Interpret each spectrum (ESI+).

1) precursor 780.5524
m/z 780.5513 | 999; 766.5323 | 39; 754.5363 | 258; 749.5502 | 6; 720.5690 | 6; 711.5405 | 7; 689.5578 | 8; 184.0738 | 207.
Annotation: phosphatidylcholine; PC 36:5; C44H78NO8P; [M+H]+. Elutes at 5.7 min.
Fragment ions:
- 780.5513 C44H79NO8P+ (precursor)
- 766.5323 C43H77NO8P+ (CH2 lost)
- 754.5363 C42H77NO8P+ (C2H2 lost)

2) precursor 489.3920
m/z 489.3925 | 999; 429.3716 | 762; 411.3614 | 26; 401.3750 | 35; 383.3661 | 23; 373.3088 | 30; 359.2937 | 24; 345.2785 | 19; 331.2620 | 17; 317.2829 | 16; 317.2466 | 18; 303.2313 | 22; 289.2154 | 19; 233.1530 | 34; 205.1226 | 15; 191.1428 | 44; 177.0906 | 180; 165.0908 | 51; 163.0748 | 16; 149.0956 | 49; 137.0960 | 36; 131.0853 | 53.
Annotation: The ion is C31H53O4+. Elutes at 5.7 min.
Fragment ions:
- 489.3925 C31H53O4+ (precursor)
- 429.3716 C29H49O2+ (C2H4O2 lost)
- 401.3750 C28H49O+ (C3H4O3 lost)
- 233.1530 C15H21O2+
- 191.1428 C13H19O+
- 177.0906 C11H13O2+
- 165.0908 C10H13O2+
- 149.0956 C10H13O+
- 137.0960 C9H13O+
- 131.0853 C10H11+

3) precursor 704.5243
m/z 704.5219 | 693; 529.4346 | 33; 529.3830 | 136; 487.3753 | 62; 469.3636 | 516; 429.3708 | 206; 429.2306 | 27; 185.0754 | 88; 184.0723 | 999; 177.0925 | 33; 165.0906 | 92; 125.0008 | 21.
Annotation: C38H75NO8P+; most likely C38H74NO8P as [M+H]+. No structure assigned. Likely class: Glycerophospholipids. Elutes at 5.8 min.
Fragment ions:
- 704.5219 C38H75NO8P+ (precursor)
- 529.3830 C26H58O8P+
- 469.3636 C24H54O6P+
- 184.0723 C5H15NO4P+
- 165.0906 C10H13O2+

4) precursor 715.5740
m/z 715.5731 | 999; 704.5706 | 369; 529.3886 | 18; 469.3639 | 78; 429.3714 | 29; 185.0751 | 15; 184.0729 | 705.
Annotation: Fragments are those of a sphingomyelin. Mass fits SM 35:2;O2, C40H79N2O6P, as [M+H]+. Only the total of carbons and double bonds is known. Elutes at 5.8 min.
Fragment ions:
- 715.5731 C40H80N2O6P+ (precursor)
- 184.0729 C5H15NO4P+

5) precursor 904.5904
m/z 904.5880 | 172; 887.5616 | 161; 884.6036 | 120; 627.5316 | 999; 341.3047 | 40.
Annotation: C47H87NO13P+; most likely C47H83O13P as [M+NH4]+. No structure assigned. Elutes at 5.8 min.
Fragment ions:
- 904.5880 C47H87NO13P+ (precursor)
- 887.5616 C47H84O13P+ (NH3 lost)
- 627.5316 C41H71O4+

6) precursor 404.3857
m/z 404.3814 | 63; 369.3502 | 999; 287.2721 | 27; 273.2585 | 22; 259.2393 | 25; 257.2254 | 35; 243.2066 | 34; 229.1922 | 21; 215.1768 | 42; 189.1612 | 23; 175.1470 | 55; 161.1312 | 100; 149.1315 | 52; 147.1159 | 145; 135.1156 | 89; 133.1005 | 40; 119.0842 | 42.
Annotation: The ion is C27H50NO+. Elutes at 6.1 min.
Fragment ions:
- 369.3502 C27H45+ (H2O + NH3 lost)
- 175.1470 C13H19+
- 161.1312 C12H17+
- 149.1315 C11H17+
- 147.1159 C11H15+
- 135.1156 C10H15+
- 119.0842 C9H11+

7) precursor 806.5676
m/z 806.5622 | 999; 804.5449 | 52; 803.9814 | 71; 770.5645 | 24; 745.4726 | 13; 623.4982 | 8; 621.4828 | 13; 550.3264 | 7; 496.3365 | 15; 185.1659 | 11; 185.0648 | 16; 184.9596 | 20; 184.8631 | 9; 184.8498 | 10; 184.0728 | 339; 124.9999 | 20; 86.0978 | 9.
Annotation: [M+H]+ of PC 38:6, C46H80NO8P (rule-based lipid annotation). Elutes at 6.2 min.
Fragment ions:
- 806.5622 C46H81NO8P+ (precursor)
- 496.3365 C24H51NO7P+
- 184.0728 C5H15NO4P+
- 124.9999 C2H6O4P+

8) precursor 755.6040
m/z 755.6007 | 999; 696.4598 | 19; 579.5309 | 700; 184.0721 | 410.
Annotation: Level 3: SM 38:3;O2 | C43H83N2O6P | [M+H]+. Elutes at 6.3 min.
Fragment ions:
- 755.6007 C43H84N2O6P+ (precursor)
- 184.0721 C5H15NO4P+

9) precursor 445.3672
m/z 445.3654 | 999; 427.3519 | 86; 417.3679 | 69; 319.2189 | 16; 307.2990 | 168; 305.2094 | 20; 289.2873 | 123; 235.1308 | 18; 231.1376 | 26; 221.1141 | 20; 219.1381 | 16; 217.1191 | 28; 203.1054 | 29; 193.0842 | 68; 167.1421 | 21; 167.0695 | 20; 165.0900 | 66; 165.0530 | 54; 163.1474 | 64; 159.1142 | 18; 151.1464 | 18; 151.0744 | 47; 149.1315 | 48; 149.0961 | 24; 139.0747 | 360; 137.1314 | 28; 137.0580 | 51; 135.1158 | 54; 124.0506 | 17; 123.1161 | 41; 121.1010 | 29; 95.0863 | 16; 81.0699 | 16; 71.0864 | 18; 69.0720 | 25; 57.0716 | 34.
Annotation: The ion is C29H49O3+. Elutes at 6.8 min.
Fragment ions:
- 445.3654 C29H49O3+ (precursor)
- 307.2990 C21H39O+
- 305.2094 C19H29O3+
- 289.2873 C21H37+
- 235.1308 C14H19O3+
- 231.1376 C15H19O2+
- 219.1381 C14H19O2+
- 203.1054 C13H15O2+
- 193.0842 C11H13O3+
- 167.1421 C11H19O+
- 167.0695 C9H11O3+
- 165.0900 C10H13O2+
- 165.0530 C9H9O3+
- 163.1474 C12H19+
- 151.0744 C9H11O2+
- 149.1315 C11H17+
- 149.0961 C10H13O+
- 139.0747 C8H11O2+
- 137.1314 C10H17+
- 135.1158 C10H15+
- 123.1161 C9H15+
- 121.1010 C9H13+
- 95.0863 C7H11+
- 81.0699 C6H9+
- 71.0864 C5H11+

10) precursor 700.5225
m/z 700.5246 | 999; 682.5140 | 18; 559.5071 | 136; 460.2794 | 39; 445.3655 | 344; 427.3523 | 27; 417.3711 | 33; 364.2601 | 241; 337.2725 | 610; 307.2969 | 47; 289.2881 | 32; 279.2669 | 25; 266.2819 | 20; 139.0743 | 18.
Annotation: The ion is C39H75NO7P+. Elutes at 6.8 min.
Fragment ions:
- 700.5246 C39H75NO7P+ (precursor)
- 559.5071 C37H67O3+
- 460.2794 C23H43NO6P+
- 445.3655 C29H49O3+
- 417.3711 C28H49O2+
- 337.2725 C21H37O3+
- 307.2969 C21H39O+
- 289.2881 C21H37+
- 279.2669 C19H35O+

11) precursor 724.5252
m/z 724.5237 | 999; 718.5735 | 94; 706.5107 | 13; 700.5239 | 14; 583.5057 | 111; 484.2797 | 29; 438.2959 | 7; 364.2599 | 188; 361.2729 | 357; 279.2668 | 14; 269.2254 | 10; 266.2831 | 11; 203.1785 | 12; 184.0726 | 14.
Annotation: The ion is C41H75NO7P+. Likely class: Glycerophospholipids. Elutes at 6.8 min.
Fragment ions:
- 724.5237 C41H75NO7P+ (precursor)
- 583.5057 C39H67O3+
- 484.2797 C25H43NO6P+
- 361.2729 C23H37O3+
- 184.0726 C5H15NO4P+

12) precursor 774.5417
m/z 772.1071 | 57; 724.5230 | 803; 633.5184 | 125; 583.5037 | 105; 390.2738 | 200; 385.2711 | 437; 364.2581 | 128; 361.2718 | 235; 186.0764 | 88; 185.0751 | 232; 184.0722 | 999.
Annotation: The ion is C45H77NO7P+. Likely class: Glycerophospholipids. Elutes at 6.8 min.
Fragment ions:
- 724.5230 C41H75NO7P+ (C4H2 lost)
- 390.2738 C20H41NO4P+
- 364.2581 C18H39NO4P+
- 361.2718 C23H37O3+
- 184.0722 C5H15NO4P+

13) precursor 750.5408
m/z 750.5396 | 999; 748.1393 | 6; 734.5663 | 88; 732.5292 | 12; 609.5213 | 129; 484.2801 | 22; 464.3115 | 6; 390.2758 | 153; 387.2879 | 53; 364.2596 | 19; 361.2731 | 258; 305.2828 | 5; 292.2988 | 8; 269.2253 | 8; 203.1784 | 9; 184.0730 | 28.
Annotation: The ion is C43H77NO7P+. Elutes at 6.9 min.
Fragment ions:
- 750.5396 C43H77NO7P+ (precursor)
- 732.5292 C43H75NO6P+ (H2O lost)
- 484.2801 C25H43NO6P+
- 387.2879 C25H39O3+
- 364.2596 C18H39NO4P+
- 361.2731 C23H37O3+
- 184.0730 C5H15NO4P+

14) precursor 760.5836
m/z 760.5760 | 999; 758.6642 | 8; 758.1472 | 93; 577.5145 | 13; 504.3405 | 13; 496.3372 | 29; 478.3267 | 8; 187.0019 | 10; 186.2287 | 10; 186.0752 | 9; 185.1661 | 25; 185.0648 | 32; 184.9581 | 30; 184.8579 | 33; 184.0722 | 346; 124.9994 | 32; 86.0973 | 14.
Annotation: Fragments are those of a phosphatidylcholine. Mass fits PC 34:1, C42H82NO8P, as [M+H]+. Sum composition; the individual chains are not resolved. Elutes at 6.9 min.
Fragment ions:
- 760.5760 C42H83NO8P+ (precursor)
- 496.3372 C24H51NO7P+
- 184.0722 C5H15NO4P+
- 124.9994 C2H6O4P+

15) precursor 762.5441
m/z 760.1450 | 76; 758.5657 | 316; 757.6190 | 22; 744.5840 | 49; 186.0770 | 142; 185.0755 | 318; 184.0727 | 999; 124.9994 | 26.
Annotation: Lipid: PC O-36:7 (C44H76NO7P, [M+H]+). Elutes at 6.9 min.
Fragment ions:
- 184.0727 C5H15NO4P+

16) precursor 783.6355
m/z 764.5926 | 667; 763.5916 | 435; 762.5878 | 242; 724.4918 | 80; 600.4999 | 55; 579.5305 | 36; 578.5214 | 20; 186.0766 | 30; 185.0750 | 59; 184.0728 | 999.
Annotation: SM 40:3;O2, C45H87N2O6P, [M+H]+; sphingomyelin by its class-specific fragments. Only the total of carbons and double bonds is known. Elutes at 6.9 min.
Fragment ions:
- 184.0728 C5H15NO4P+

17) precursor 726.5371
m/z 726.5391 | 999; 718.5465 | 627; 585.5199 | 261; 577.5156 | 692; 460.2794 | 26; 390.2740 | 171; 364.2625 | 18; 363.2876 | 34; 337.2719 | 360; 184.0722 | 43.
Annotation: The ion is C41H77NO7P+. Elutes at 6.9 min.
Fragment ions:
- 726.5391 C41H77NO7P+ (precursor)
- 585.5199 C39H69O3+
- 577.5156 C37H69O4+
- 390.2740 C20H41NO4P+
- 363.2876 C23H39O3+
- 337.2719 C21H37O3+
- 184.0722 C5H15NO4P+

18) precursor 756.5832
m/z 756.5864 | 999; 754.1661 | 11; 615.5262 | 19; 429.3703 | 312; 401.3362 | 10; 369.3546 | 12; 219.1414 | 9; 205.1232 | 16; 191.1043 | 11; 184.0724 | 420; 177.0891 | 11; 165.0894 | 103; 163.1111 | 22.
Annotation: Formula only (level 4): ion C43H83NO7P+; adduct uncertain. Elutes at 7.0 min.
Fragment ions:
- 756.5864 C43H83NO7P+ (precursor)
- 429.3703 C29H49O2+
- 184.0724 C5H15NO4P+
- 165.0894 C10H13O2+
- 163.1111 C11H15O+

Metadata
Study design: Human plasma lipidomics after dietary interventions: a saturated versus monounsaturated fat diet for 4 weeks, or overfeeding for 2 weeks. Runs are mostly individual plasma samples plus reference pooled samples.
Run type: pooled QC
Title: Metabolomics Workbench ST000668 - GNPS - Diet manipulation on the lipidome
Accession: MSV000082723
